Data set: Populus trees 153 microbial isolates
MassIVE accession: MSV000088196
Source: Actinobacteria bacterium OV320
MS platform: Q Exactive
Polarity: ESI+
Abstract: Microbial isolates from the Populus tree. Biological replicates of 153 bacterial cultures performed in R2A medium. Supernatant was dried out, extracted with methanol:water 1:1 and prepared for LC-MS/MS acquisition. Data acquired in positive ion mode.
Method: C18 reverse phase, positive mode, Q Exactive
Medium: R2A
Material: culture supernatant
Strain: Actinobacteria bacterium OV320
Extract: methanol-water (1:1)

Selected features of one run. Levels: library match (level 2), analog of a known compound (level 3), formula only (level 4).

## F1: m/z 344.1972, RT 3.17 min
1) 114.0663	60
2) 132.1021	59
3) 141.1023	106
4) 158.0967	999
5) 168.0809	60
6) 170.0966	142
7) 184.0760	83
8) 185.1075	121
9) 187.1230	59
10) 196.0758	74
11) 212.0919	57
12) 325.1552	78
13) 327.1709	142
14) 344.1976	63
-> C19H26N3O3+; most likely C19H25N3O3 as [M+H]+. No structure assigned. Likely class: Carboxylic acids and derivatives. (p = 0.97).
Peaks: 114.0663 C4H8N3O+ | 132.1021 C6H14NO2+ | 141.1023 C7H13N2O+ | 158.0967 C11H12N+ | 168.0809 C12H10N+ | 170.0966 C12H12N+ | 184.0760 C12H10NO+ | 185.1075 C12H13N2+ | 187.1230 C12H15N2+ | 196.0758 C13H10NO+ | 327.1709 C19H23N2O3+ loss of NH3 | 344.1976 C19H26N3O3+ precursor
Possible structures for C19H25N3O3 [M+H]+ (probability): CCC(C)C(NC(=O)C1Cc2c([nH]c3ccccc23)C(C)N1)C(=O)O (in silico), p=0.11 | CC(C)CC(NC(=O)C1Cc2c([nH]c3ccccc23)C(C)N1)C(=O)O (in silico), p=0.03 | not listed, p=0.86

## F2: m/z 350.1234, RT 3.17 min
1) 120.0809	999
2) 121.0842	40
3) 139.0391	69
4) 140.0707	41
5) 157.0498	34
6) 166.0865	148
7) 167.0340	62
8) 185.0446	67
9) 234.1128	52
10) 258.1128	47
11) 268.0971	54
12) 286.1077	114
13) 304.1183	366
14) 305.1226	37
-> C17H20NO7+; most likely C17H19NO7 as [M+H]+. No structure assigned. Likely class: Carboxylic acids and derivatives. (p = 0.98).
Peaks: 120.0809 C8H10N+ | 139.0391 C7H7O3+ | 140.0707 C7H10NO2+ | 166.0865 C9H12NO2+ | 167.0340 C8H7O4+ | 185.0446 C8H9O5+ | 234.1128 C13H16NO3+ | 258.1128 C15H16NO3+ loss of C2H4O4 | 268.0971 C16H14NO3+ loss of CH6O4 | 286.1077 C16H16NO4+ loss of CH2O2 + H2O | 304.1183 C16H18NO5+ loss of CH2O2

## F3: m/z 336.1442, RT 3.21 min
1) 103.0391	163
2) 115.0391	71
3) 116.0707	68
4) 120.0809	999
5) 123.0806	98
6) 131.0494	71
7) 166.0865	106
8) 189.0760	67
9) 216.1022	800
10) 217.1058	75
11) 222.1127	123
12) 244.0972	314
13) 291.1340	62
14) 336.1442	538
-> Ion formula C17H22NO6+; adduct and structure open. (p = 0.97).
Peaks: 103.0391 C4H7O3+ | 115.0391 C5H7O3+ | 116.0707 C5H10NO2+ | 120.0809 C8H10N+ | 123.0806 C8H11O+ | 131.0494 C9H7O+ | 166.0865 C9H12NO2+ | 189.0760 C8H13O5+ | 216.1022 C13H14NO2+ | 222.1127 C12H16NO3+ | 244.0972 C14H14NO3+ loss of C3H8O3 | 336.1442 C17H22NO6+ precursor

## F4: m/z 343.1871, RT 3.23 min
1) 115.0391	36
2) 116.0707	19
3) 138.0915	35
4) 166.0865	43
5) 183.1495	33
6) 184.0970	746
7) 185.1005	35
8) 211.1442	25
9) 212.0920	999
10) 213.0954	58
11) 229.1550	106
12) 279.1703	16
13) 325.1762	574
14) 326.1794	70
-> C16H27N2O6+; most likely C16H26N2O6 as [M+H]+. No structure assigned. (p = 0.99).
Peaks: 166.0865 C9H12NO2+ | 184.0970 C9H14NO3+ | 212.0920 C10H14NO4+ | 229.1550 C11H21N2O3+ | 325.1762 C16H25N2O5+ loss of H2O
Possible structures for C16H26N2O6 [M+H]+ (probability): CCC(C)C(NC(=O)C1CCCN1C(=O)CCCC(=O)O)C(=O)O (in silico), p=0.07 | CC(C)CC(NC(=O)C1CCCN1C(=O)CCCC(=O)O)C(=O)O (in silico), p=0.05 | not listed, p=0.88

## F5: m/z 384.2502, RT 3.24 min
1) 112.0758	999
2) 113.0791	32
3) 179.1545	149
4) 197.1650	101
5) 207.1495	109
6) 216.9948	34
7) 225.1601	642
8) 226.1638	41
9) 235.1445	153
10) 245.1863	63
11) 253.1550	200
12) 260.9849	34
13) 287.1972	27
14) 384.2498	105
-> C19H34N3O5+; most likely C19H33N3O5 as [M+H]+. No structure assigned. Likely class: Carboxylic acids and derivatives. (p = 0.99).
Peaks: 112.0758 C6H10NO+ | 179.1545 C11H19N2+ | 197.1650 C11H21N2O+ | 207.1495 C12H19N2O+ | 225.1601 C12H21N2O2+ | 235.1445 C13H19N2O2+ | 245.1863 C12H25N2O3+ | 253.1550 C13H21N2O3+ | 384.2498 C19H34N3O5+ precursor

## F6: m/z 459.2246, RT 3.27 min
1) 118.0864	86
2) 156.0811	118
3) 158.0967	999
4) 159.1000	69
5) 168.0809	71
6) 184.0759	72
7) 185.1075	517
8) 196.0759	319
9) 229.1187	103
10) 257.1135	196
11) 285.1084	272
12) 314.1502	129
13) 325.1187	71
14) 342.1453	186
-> C23H31N4O6+; most likely C23H30N4O6 as [M+H]+. No structure assigned. Likely class: Carboxylic acids and derivatives. (p = 1.00).
Peaks: 118.0864 C5H12NO2+ | 156.0811 C11H10N+ | 158.0967 C11H12N+ | 168.0809 C12H10N+ | 184.0759 C12H10NO+ | 185.1075 C12H13N2+ | 196.0759 C13H10NO+ | 229.1187 C10H17N2O4+ | 257.1135 C11H17N2O5+ | 285.1084 C12H17N2O6+ | 314.1502 C17H20N3O3+ | 325.1187 C18H17N2O4+ | 342.1453 C18H20N3O4+

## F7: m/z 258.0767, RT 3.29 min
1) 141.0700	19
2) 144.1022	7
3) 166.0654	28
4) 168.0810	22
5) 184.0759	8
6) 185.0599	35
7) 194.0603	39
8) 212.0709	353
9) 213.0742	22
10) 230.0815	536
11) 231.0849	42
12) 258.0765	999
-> C14H12NO4+; most likely C14H11NO4 as [M+H]+. No structure assigned. (p = 1.00).
Peaks: 166.0654 C12H8N+ loss of C2H4O4 | 168.0810 C12H10N+ loss of C2H2O4 | 185.0599 C12H9O2+ loss of C2H3NO2 | 194.0603 C13H8NO+ loss of CH2O2 + H2O | 212.0709 C13H10NO2+ loss of CH2O2 | 230.0815 C13H12NO3+ loss of CO | 258.0765 C14H12NO4+ precursor

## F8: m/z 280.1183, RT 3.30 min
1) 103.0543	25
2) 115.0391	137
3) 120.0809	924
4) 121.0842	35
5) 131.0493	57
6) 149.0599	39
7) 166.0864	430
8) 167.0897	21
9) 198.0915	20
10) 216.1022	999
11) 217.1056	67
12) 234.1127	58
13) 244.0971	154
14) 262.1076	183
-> C14H18NO5+; most likely C14H17NO5 as [M+H]+. No structure assigned. Likely class: Carboxylic acids and derivatives. (p = 1.00).
Peaks: 115.0391 C5H7O3+ | 120.0809 C8H10N+ | 131.0493 C9H7O+ | 166.0864 C9H12NO2+ | 216.1022 C13H14NO2+ loss of CH2O2 + H2O | 234.1127 C13H16NO3+ loss of CH2O2 | 244.0971 C14H14NO3+ loss of 2 H2O | 262.1076 C14H16NO4+ loss of H2O
Possible structures for C14H17NO5 [M+H]+ (probability): 5-[[(1S)-1-carboxy-2-phenylethyl]amino]-5-oxopentanoic acid, O=C(O)CCCC(=O)NC(Cc1ccccc1)C(=O)O, p=0.14 | CC(CC(=O)NC(Cc1ccccc1)C(=O)O)C(=O)O (in silico), p=0.04 | CC(CC(=O)O)C(=O)NC(Cc1ccccc1)C(=O)O (in silico), p=0.04 | not listed, p=0.78

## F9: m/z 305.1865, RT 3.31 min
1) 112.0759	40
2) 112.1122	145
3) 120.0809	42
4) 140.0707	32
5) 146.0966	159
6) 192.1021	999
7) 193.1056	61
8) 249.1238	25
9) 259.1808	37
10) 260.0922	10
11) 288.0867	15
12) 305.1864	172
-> Ion formula C17H25N2O3+; adduct and structure open. Likely class: Carboxylic acids and derivatives. (p = 1.00).
Peaks: 112.0759 C6H10NO+ | 112.1122 C7H14N+ | 120.0809 C8H10N+ | 146.0966 C10H12N+ | 192.1021 C11H14NO2+ | 305.1864 C17H25N2O3+ precursor

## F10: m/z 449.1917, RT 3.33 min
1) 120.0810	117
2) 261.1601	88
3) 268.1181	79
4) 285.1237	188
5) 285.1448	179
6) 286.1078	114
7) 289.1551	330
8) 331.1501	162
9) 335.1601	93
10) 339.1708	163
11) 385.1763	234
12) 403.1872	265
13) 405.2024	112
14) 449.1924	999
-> C22H29N2O8+; most likely C22H28N2O8 as [M+H]+. No structure assigned. Likely class: Carboxylic acids and derivatives. (p = 0.96).
Peaks: 120.0810 C8H10N+ | 261.1601 C15H21N2O2+ | 268.1181 C13H18NO5+ | 285.1237 C16H17N2O3+ | 285.1448 C13H21N2O5+ | 286.1078 C16H16NO4+ | 289.1551 C16H21N2O3+ | 331.1501 C14H23N2O7+ | 335.1601 C17H23N2O5+ | 339.1708 C20H23N2O3+ | 385.1763 C21H25N2O5+ loss of CH2O2 + H2O | 403.1872 C21H27N2O6+ loss of CH2O2 | 405.2024 C21H29N2O6+ loss of CO2 | 449.1924 C22H29N2O8+ precursor

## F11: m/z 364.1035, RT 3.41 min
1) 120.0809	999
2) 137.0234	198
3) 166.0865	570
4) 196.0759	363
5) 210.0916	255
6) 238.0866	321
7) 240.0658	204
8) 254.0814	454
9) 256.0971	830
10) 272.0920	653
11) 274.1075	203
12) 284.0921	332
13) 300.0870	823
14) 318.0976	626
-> C17H18NO8+; most likely C17H17NO8 as [M+H]+. No structure assigned. Likely class: Carboxylic acids and derivatives. (p = 0.97).
Peaks: 120.0809 C8H10N+ | 137.0234 C7H5O3+ | 166.0865 C9H12NO2+ | 196.0759 C13H10NO+ | 210.0916 C14H12NO+ | 238.0866 C15H12NO2+ | 240.0658 C14H10NO3+ | 254.0814 C15H12NO3+ | 256.0971 C15H14NO3+ | 272.0920 C15H14NO4+ loss of C2H4O4 | 274.1075 C15H16NO4+ loss of C2H2O4 | 284.0921 C16H14NO4+ loss of CH4O4 | 300.0870 C16H14NO5+ loss of CH2O2 + H2O | 318.0976 C16H16NO6+ loss of CH2O2

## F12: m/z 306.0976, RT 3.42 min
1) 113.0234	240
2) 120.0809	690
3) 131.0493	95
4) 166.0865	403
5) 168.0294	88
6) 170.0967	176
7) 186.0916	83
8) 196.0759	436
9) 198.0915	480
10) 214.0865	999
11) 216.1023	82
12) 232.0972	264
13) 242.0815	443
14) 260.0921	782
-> C15H16NO6+; most likely C15H15NO6 as [M+H]+. No structure assigned. Likely class: Carboxylic acids and derivatives. (p = 0.92).
Peaks: 113.0234 C5H5O3+ | 120.0809 C8H10N+ | 131.0493 C9H7O+ | 166.0865 C9H12NO2+ | 168.0294 C7H6NO4+ | 170.0967 C12H12N+ | 186.0916 C12H12NO+ | 196.0759 C13H10NO+ | 198.0915 C13H12NO+ | 214.0865 C13H12NO2+ loss of C2H4O4 | 216.1023 C13H14NO2+ loss of C2H2O4 | 232.0972 C13H14NO3+ loss of C2H2O3 | 242.0815 C14H12NO3+ loss of CH2O2 + H2O | 260.0921 C14H14NO4+ loss of CH2O2

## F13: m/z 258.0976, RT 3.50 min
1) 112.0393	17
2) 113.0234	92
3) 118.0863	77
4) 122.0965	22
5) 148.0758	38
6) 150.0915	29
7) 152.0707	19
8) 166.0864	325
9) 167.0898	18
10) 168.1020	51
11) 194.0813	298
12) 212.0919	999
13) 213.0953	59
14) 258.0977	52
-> Ion formula C11H16NO6+; adduct and structure open. Likely class: Carboxylic acids and derivatives. (p = 1.00).
Peaks: 113.0234 C5H5O3+ | 118.0863 C5H12NO2+ | 166.0864 C9H12NO2+ loss of C2H4O4 | 168.1020 C9H14NO2+ loss of C2H2O4 | 194.0813 C10H12NO3+ loss of CH2O2 + H2O | 212.0919 C10H14NO4+ loss of CH2O2 | 258.0977 C11H16NO6+ precursor

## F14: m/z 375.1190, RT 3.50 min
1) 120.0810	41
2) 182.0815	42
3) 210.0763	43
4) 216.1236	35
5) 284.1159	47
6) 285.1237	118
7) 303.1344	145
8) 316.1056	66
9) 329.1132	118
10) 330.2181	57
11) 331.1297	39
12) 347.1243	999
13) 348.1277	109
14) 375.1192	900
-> Best ion formula, uncertain: C18H19N2O7+. (p = 0.56).
Peaks: 120.0810 C8H10N+ | 182.0815 C9H12NO3+ | 210.0763 C10H12NO4+ | 285.1237 C16H17N2O3+ loss of C2H2O4 | 303.1344 C16H19N2O4+ loss of C2O3 | 329.1132 C17H17N2O5+ loss of CH2O2 | 347.1243 C17H19N2O6+ loss of CO | 375.1192 C18H19N2O7+ precursor

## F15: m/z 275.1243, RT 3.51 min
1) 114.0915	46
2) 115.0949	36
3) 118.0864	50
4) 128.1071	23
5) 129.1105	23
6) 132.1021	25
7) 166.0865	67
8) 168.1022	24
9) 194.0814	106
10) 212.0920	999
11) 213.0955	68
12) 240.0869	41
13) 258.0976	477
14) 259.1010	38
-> C11H19N2O6+; most likely C11H15NO6 as [M+NH4]+. No structure assigned. Likely class: Carboxylic acids and derivatives. (p = 0.95).
Peaks: 114.0915 C6H12NO+ | 118.0864 C5H12NO2+ | 166.0865 C9H12NO2+ | 194.0814 C10H12NO3+ loss of CH7NO3 | 212.0920 C10H14NO4+ loss of CH5NO2 | 240.0869 C11H14NO5+ loss of H2O + NH3 | 258.0976 C11H16NO6+ loss of NH3
Possible structures for C11H15NO6 [M+NH4]+ (probability): CC(C)C(NC(=O)C(O)=CC=CC(=O)O)C(=O)O (in silico), p=0.12 | not listed, p=0.88

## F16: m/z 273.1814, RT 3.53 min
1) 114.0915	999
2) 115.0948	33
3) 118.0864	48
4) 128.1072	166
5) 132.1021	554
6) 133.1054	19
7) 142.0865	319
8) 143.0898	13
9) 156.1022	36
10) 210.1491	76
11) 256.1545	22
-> C13H25N2O4+; most likely C13H24N2O4 as [M+H]+. No structure assigned. Likely class: Carboxylic acids and derivatives. (p = 1.00).
Peaks: 114.0915 C6H12NO+ | 118.0864 C5H12NO2+ | 128.1072 C7H14NO+ | 132.1021 C6H14NO2+ | 142.0865 C7H12NO2+ | 210.1491 C12H20NO2+ loss of CH5NO2

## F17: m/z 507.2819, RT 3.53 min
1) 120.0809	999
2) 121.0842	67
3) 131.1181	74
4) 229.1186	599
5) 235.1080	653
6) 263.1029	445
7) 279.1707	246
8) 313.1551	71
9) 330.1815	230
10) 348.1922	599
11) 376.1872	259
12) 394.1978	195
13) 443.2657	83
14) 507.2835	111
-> C25H39N4O7+; most likely C25H38N4O7 as [M+H]+. No structure assigned. Likely class: Polypeptides. (p = 1.00).
Peaks: 120.0809 C8H10N+ | 131.1181 C6H15N2O+ | 229.1186 C10H17N2O4+ | 235.1080 C12H15N2O3+ | 263.1029 C13H15N2O4+ | 279.1707 C15H23N2O3+ | 313.1551 C18H21N2O3+ | 330.1815 C18H24N3O3+ | 348.1922 C18H26N3O4+ | 376.1872 C19H26N3O5+ | 394.1978 C19H28N3O6+ | 443.2657 C24H35N4O4+ loss of CH2O2 + H2O | 507.2835 C25H39N4O7+ precursor

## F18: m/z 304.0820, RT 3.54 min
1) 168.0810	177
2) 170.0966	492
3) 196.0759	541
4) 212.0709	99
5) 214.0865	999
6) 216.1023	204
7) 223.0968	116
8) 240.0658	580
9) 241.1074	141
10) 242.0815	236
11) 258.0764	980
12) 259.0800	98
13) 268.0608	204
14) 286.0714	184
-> C15H14NO6+; most likely C15H13NO6 as [M+H]+. No structure assigned. (p = 0.98).
Peaks: 168.0810 C12H10N+ | 170.0966 C12H12N+ | 196.0759 C13H10NO+ | 212.0709 C13H10NO2+ loss of C2H4O4 | 214.0865 C13H12NO2+ loss of C2H2O4 | 216.1023 C13H14NO2+ loss of C2O4 | 240.0658 C14H10NO3+ loss of CH2O2 + H2O | 242.0815 C14H12NO3+ loss of CH2O3 | 258.0764 C14H12NO4+ loss of CH2O2 | 268.0608 C15H10NO4+ loss of 2 H2O | 286.0714 C15H12NO5+ loss of H2O
Possible structures for C15H13NO6 [M+H]+ (probability): O=C(O)c1ccc(C(=O)O)n1C(Cc1ccccc1)C(=O)O (in silico), p=0.08 | O=C(O)C1=CC(=O)N(C(Cc2ccccc2)C(=O)O)C(=O)C1, p=0.06 | O=C(O)c1ccn(C(Cc2ccccc2)C(=O)O)c1C(=O)O (in silico), p=0.03 | not listed, p=0.83

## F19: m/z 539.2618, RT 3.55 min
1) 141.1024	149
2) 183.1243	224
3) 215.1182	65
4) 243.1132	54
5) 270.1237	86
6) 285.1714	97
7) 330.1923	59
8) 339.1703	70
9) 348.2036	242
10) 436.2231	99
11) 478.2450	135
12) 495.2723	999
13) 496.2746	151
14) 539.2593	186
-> C27H35N6O6+; most likely C27H34N6O6 as [M+H]+. No structure assigned. Likely class: Carboxylic acids and derivatives. (p = 0.95).
Peaks: 141.1024 C7H13N2O+ | 183.1243 C8H15N4O+ | 215.1182 C13H15N2O+ | 243.1132 C14H15N2O2+ | 270.1237 C15H16N3O2+ | 339.1703 C20H23N2O3+ | 348.2036 C17H26N5O3+ | 436.2231 C25H30N3O4+ | 478.2450 C26H32N5O4+ loss of CH3NO2 | 495.2723 C26H35N6O4+ loss of CO2 | 539.2593 C27H35N6O6+ precursor

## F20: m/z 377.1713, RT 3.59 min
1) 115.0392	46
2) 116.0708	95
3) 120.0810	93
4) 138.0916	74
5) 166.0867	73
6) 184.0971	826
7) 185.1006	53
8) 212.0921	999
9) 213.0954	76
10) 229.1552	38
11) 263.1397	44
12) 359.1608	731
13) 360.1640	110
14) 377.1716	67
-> C19H25N2O6+; most likely C19H24N2O6 as [M+H]+. No structure assigned. Likely class: Carboxylic acids and derivatives. (p = 1.00).
Peaks: 115.0392 C5H7O3+ | 116.0708 C5H10NO2+ | 120.0810 C8H10N+ | 138.0916 C8H12NO+ | 166.0867 C9H12NO2+ | 184.0971 C9H14NO3+ | 212.0921 C10H14NO4+ | 263.1397 C14H19N2O3+ | 359.1608 C19H23N2O5+ loss of H2O | 377.1716 C19H25N2O6+ precursor
Possible structures for C19H24N2O6 [M+H]+ (probability): O=C(O)CCCC(=O)N1CCCC1C(=O)NC(Cc1ccccc1)C(=O)O (in silico), p=0.16 | not listed, p=0.84

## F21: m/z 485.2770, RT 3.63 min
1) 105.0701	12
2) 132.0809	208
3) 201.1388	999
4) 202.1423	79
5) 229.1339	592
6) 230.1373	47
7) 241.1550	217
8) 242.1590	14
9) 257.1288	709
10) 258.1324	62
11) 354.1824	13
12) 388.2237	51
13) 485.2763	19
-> C26H37N4O5+; most likely C26H36N4O5 as [M+H]+. No structure assigned. Likely class: Carboxylic acids and derivatives. (p = 0.95).
Peaks: 132.0809 C9H10N+ | 201.1388 C13H17N2+ | 229.1339 C14H17N2O+ | 241.1550 C12H21N2O3+ | 257.1288 C15H17N2O2+ | 388.2237 C21H30N3O4+ loss of C5H7NO | 485.2763 C26H37N4O5+ precursor

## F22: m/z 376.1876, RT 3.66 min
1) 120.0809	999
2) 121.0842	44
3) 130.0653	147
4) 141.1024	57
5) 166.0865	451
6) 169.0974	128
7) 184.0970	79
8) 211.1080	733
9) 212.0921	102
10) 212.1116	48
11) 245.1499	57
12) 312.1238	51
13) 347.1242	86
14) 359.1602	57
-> Ion formula C19H26N3O5+; adduct and structure open. (p = 1.00).
Peaks: 120.0809 C8H10N+ | 130.0653 C9H8N+ | 141.1024 C7H13N2O+ | 166.0865 C9H12NO2+ | 169.0974 C8H13N2O2+ | 184.0970 C9H14NO3+ | 211.1080 C10H15N2O3+ | 212.0921 C10H14NO4+ | 245.1499 C11H21N2O4+ | 312.1238 C18H18NO4+ loss of CH8N2O | 359.1602 C19H23N2O5+ loss of NH3

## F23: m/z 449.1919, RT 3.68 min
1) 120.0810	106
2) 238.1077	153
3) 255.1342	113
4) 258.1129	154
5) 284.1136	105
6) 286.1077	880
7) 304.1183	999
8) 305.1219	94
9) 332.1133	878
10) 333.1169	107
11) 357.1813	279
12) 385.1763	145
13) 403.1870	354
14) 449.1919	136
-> C22H29N2O8+; most likely C22H28N2O8 as [M+H]+. No structure assigned. Likely class: Carboxylic acids and derivatives. (p = 0.96).
Peaks: 120.0810 C8H10N+ | 238.1077 C12H16NO4+ | 255.1342 C12H19N2O4+ | 258.1129 C15H16NO3+ | 284.1136 C13H18NO6+ | 286.1077 C16H16NO4+ | 304.1183 C16H18NO5+ | 332.1133 C17H18NO6+ | 357.1813 C20H25N2O4+ loss of C2H4O4 | 385.1763 C21H25N2O5+ loss of CH2O2 + H2O | 403.1870 C21H27N2O6+ loss of CH2O2 | 449.1919 C22H29N2O8+ precursor

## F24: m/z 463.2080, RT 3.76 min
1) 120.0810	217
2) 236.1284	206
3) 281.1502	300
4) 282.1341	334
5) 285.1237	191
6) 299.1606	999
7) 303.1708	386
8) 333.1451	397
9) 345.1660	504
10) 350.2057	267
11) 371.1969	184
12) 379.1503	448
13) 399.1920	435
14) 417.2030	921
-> C23H31N2O8+; most likely C23H30N2O8 as [M+H]+. No structure assigned. Likely class: Carboxylic acids and derivatives. (p = 0.96).
Peaks: 120.0810 C8H10N+ | 236.1284 C13H18NO3+ | 281.1502 C14H21N2O4+ | 282.1341 C14H20NO5+ | 285.1237 C16H17N2O3+ | 299.1606 C14H23N2O5+ | 303.1708 C17H23N2O3+ | 333.1451 C17H21N2O5+ | 345.1660 C15H25N2O7+ | 371.1969 C21H27N2O4+ loss of C2H4O4 | 379.1503 C18H23N2O7+ loss of C5H8O | 399.1920 C22H27N2O5+ loss of CH2O2 + H2O | 417.2030 C22H29N2O6+ loss of CH2O2

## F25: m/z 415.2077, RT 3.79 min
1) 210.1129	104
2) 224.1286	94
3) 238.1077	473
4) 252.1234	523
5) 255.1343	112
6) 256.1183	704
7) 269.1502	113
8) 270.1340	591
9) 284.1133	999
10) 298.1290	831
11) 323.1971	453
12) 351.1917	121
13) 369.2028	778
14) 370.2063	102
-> C19H31N2O8+; most likely C19H30N2O8 as [M+H]+. No structure assigned. (p = 0.86).
Peaks: 210.1129 C11H16NO3+ | 224.1286 C12H18NO3+ | 238.1077 C12H16NO4+ | 252.1234 C13H18NO4+ | 255.1343 C12H19N2O4+ | 256.1183 C12H18NO5+ | 269.1502 C13H21N2O4+ | 270.1340 C13H20NO5+ | 284.1133 C13H18NO6+ | 298.1290 C14H20NO6+ | 323.1971 C17H27N2O4+ loss of C2H4O4 | 351.1917 C18H27N2O5+ loss of CH2O2 + H2O | 369.2028 C18H29N2O6+ loss of CH2O2

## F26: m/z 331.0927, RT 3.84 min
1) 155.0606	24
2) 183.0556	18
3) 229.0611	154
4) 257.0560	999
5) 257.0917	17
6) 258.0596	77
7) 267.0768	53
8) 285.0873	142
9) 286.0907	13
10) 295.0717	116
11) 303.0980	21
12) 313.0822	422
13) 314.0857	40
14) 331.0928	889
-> C16H15N2O6+; most likely C16H14N2O6 as [M+H]+. No structure assigned. (p = 0.86).
Peaks: 229.0611 C12H9N2O3+ | 257.0560 C13H9N2O4+ loss of C3H6O2 | 267.0768 C15H11N2O3+ loss of CH2O2 + H2O | 285.0873 C15H13N2O4+ loss of CH2O2 | 295.0717 C16H11N2O4+ loss of 2 H2O | 313.0822 C16H13N2O5+ loss of H2O | 331.0928 C16H15N2O6+ precursor

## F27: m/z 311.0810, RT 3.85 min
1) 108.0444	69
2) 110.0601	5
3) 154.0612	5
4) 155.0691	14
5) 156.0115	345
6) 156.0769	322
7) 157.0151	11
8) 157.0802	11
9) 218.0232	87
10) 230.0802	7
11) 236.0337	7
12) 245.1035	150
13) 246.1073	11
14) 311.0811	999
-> Sulfadimethoxine, C12H14N4O4S, [M+H]+, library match (level 2). SMILES COc1cc(NS(=O)(=O)c2ccc(N)cc2)nc(OC)n1. Belongs to Benzene and substituted derivatives.
Peaks: 108.0444 C6H6NO+ | 156.0115 C6H6NO2S+ from *S(=O)(=O)c1ccc(N)cc1 | 156.0769 C6H10N3O2+ from *Nc1cc(OC)nc(OC)n1 | 218.0232 C6H8N3O4S+ from *S(=O)(=O)Nc1cc(OC)nc(OC)n1 | 245.1035 C12H13N4O2+ loss of H2O2S | 311.0811 C12H15N4O4S+ precursor

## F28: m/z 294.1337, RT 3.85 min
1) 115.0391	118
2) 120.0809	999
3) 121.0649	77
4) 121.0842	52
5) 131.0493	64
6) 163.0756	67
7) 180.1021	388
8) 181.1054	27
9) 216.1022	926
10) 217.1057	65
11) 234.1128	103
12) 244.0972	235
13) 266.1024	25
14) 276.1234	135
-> C15H20NO5+; most likely C15H19NO5 as [M+H]+. No structure assigned. Likely class: Carboxylic acids and derivatives. (p = 1.00).
Peaks: 115.0391 C5H7O3+ | 120.0809 C8H10N+ | 121.0649 C8H9O+ | 131.0493 C9H7O+ | 163.0756 C10H11O2+ | 180.1021 C10H14NO2+ | 216.1022 C13H14NO2+ loss of C2H6O3 | 234.1128 C13H16NO3+ loss of C2H4O2 | 244.0972 C14H14NO3+ loss of CH6O2 | 276.1234 C15H18NO4+ loss of H2O
Possible structures for C15H19NO5 [M+H]+ (probability): COC(=O)C(Cc1ccccc1)NC(=O)CC(C)C(=O)O, p=0.06 | COC(=O)C(Cc1ccccc1)NC(=O)CCCC(=O)O, p=0.05 | COC(=O)C(Cc1ccccc1)NC(=O)C(C)CC(=O)O, p=0.05 | not listed, p=0.84

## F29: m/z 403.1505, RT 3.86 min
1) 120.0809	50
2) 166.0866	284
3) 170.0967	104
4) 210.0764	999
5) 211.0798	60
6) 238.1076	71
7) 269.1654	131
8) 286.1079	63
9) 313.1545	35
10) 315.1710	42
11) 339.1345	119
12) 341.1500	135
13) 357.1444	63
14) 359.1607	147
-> C20H23N2O7+; most likely C20H22N2O7 as [M+H]+. No structure assigned. Likely class: Carboxylic acids and derivatives. (p = 0.85).
Peaks: 120.0809 C8H10N+ | 166.0866 C9H12NO2+ | 170.0967 C12H12N+ | 210.0764 C10H12NO4+ | 238.1076 C12H16NO4+ | 269.1654 C17H21N2O+ | 286.1079 C16H16NO4+ | 315.1710 C18H23N2O3+ loss of C2O4 | 339.1345 C19H19N2O4+ loss of CH2O2 + H2O | 341.1500 C19H21N2O4+ loss of CH2O3 | 357.1444 C19H21N2O5+ loss of CH2O2 | 359.1607 C19H23N2O5+ loss of CO2

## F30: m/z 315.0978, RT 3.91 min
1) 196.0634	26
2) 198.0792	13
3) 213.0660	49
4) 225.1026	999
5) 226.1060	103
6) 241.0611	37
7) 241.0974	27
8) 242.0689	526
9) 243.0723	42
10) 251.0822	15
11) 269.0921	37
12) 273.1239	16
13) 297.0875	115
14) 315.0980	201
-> C16H15N2O5+; most likely C16H14N2O5 as [M+H]+. No structure assigned. (p = 0.96).
Peaks: 213.0660 C12H9N2O2+ | 225.1026 C14H13N2O+ loss of C2H2O4 | 242.0689 C13H10N2O3+• | 297.0875 C16H13N2O4+ loss of H2O | 315.0980 C16H15N2O5+ precursor
